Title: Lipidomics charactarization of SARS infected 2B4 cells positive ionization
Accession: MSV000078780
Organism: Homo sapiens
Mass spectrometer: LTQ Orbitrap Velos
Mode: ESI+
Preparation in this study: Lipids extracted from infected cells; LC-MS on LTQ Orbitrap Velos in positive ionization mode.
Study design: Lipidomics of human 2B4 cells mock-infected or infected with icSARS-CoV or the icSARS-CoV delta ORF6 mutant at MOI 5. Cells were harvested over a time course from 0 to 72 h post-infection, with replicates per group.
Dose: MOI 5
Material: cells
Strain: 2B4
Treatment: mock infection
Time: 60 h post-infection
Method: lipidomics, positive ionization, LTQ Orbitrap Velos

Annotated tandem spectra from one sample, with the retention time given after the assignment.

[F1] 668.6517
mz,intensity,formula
95.0852,17,C7H11+
97.1009,9,C7H13+
109.1007,10,C8H13+
111.1163,4,
123.1162,3,
254.2831,16,C17H36N+
266.2832,96,C18H36N+
284.2937,100,C18H38NO+
366.3710,4,
384.3819,6,C24H50NO2+
602.6194,4,C41H80NO+ loss of CH6O3
614.6188,2,
632.6303,23,C42H82NO2+ loss of 2 H2O
650.6418,60,C42H84NO3+ loss of H2O
Assignment: Likely formula C42H85NO4 ([M+H]+, ion C42H86NO4+). Class: Sphingolipids. Eluted at 60.7 min.

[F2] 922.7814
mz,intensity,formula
285.2083,3,
293.2480,2,
311.1721,5,
313.1988,6,C17H29O5+
339.2546,5,
549.5291,4,
575.4954,46,
576.4999,2,
577.5142,78,C37H69O4+
599.4645,2,
601.5100,14,
603.5276,45,
605.5694,3,
621.5575,2,
623.5018,31,C41H67O4+
625.5234,9,
649.4968,22,
651.5210,11,C42H69NO4+•
863.6626,3,
887.7491,6,C59H99O5+ loss of H2O + NH3
905.7574,100,C59H101O6+ loss of NH3
Assignment: Lipid: TG 56:7 (C59H100O6, [M+NH4]+). Sum composition; the individual chains are not resolved. Eluted at 66.6 min.

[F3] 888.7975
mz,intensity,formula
93.0693,3,
95.0852,18,C7H11+
97.1008,10,C7H13+
107.0850,3,
109.1007,12,C8H13+
111.1166,6,C8H15+
121.1007,13,C9H13+
123.1163,6,C9H15+
135.1162,15,C10H15+
137.1319,4,
149.1317,8,C11H17+
151.1472,3,
163.1474,4,
165.1625,2,
233.2248,3,
247.2410,6,C18H31+
251.2358,9,C17H31O+
265.2514,19,C18H33O+
279.2679,2,
283.0178,5,
339.2880,6,C21H39O3+
575.4992,9,C37H67O4+
589.5162,100,C38H69O4+
591.5315,2,
603.5325,48,C39H71O4+
617.5478,9,C40H73O4+
Assignment: Level 3: TG 53:3 | C56H102O6 | [M+NH4]+. Sum composition; the individual chains are not resolved. Eluted at 68.0 min.

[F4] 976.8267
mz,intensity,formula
293.1867,3,
311.1796,5,C24H23+
629.5411,3,
631.5730,100,
632.2260,3,
649.5238,14,C39H71NO6+•
655.5977,6,C44H79O3+
675.5283,4,
677.5815,12,C46H77O3+
941.9037,3,
959.8035,43,C63H107O6+ loss of NH3
Assignment: Ion formula C63H110NO6+; adduct and structure open. Class: Glycerolipids. Eluted at 68.3 min.

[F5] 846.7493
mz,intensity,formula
524.4954,3,
547.4715,61,C35H63O4+
548.0857,3,
573.5184,2,
575.4996,100,C37H67O4+
576.1792,4,
577.4894,4,
603.5394,6,
829.7568,23,
Assignment: Lipid: TG 50:3 (C53H96O6, [M+NH4]+). Only the total of carbons and double bonds is known. Eluted at 65.9 min.

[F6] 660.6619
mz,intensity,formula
252.2677,4,
264.2678,31,C18H34N+
280.2990,13,C19H38N+
282.2784,5,C18H36NO+
292.2990,100,C20H38N+
310.3094,20,C20H40NO+
368.3874,3,
642.6529,2,
660.6616,5,C44H86NO2+ precursor
Assignment: ceramide; Cer 44:1;O2; C44H87NO3; [M+H-H2O]+. Only the total of carbons and double bonds is known. Eluted at 63.0 min.

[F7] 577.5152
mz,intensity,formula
93.0695,11,C7H9+
95.0852,100,C7H11+
97.1008,45,C7H13+
99.0800,3,
107.0851,10,C8H11+
109.1007,66,C8H13+
111.0803,2,
111.1164,20,C8H15+
113.0956,2,
121.1006,37,C9H13+
123.1163,34,C9H15+
125.0959,2,
125.1320,4,C9H17+
135.1162,35,C10H15+
137.1318,14,C10H17+
139.1114,3,
149.1319,17,C11H17+
151.1474,10,C11H19+
153.1268,4,
163.1473,8,C12H19+
165.1630,8,C12H21+
177.1628,3,
179.1788,3,
191.1781,2,
221.2252,3,
239.2359,14,C16H31O+
247.2409,11,C18H31+
265.2513,22,C18H33O+
577.5167,80,C37H69O4+ precursor
Assignment: Ion formula C37H69O4+; adduct and structure open. Class: Glycerolipids. Eluted at 61.1 min.

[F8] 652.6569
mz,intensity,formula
95.0853,3,C7H11+
266.2835,19,C18H36N+
268.2990,17,C18H38N+
284.2939,36,C18H38NO+
302.3045,7,C18H40NO2+
368.3873,20,C24H50NO+
384.3825,2,
616.6369,6,C42H82NO+ loss of 2 H2O
634.6477,100,C42H84NO2+ loss of H2O
Assignment: Cer 42:0;O2, C42H85NO3, [M+H]+ (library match). Eluted at 61.5 min.
